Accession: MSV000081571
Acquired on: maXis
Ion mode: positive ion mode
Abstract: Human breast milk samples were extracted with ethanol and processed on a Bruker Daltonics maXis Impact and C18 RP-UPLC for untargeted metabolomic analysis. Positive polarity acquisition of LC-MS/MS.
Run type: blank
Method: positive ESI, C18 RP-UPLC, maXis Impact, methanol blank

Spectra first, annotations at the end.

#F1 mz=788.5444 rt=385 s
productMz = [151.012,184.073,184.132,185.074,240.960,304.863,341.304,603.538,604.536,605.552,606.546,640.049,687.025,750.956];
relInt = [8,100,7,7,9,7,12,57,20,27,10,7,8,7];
ann = ["","","","","","","C21H41O3+","C39H71O4+","","C39H73O4+","C38H72NO4+","","",""]
#F2 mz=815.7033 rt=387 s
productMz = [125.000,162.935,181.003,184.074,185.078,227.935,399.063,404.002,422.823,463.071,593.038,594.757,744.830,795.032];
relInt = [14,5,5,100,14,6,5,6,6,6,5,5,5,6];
ann = ["C2H6O4P+","","","C5H15NO4P+","","","","","","","","","",""]
#F3 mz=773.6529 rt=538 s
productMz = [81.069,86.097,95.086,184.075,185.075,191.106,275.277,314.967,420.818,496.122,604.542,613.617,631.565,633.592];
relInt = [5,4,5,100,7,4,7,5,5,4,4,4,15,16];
ann = ["","","C7H11+","C12H10NO+","","","","","","","","","",""]
#F4 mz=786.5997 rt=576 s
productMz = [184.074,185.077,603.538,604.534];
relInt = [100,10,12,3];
ann = ["C5H15NO4P+","","",""]

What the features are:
F1 (788.5444): Fragments are those of a phosphatidylserine. Mass fits PS 36:2, C42H78NO10P, as [M+H]+.
F2 (815.7033): Fragments are those of a sphingomyelin. Mass fits SM 42:1;O2, C47H95N2O6P, as [M+H]+.
F3 (773.6529): Fragments are those of a sphingomyelin. Mass fits SM 39:1;O2, C44H89N2O6P, as [M+H]+.
F4 (786.5997): PC 36:2, C44H84NO8P, [M+H]+; phosphatidylcholine by its class-specific fragments.
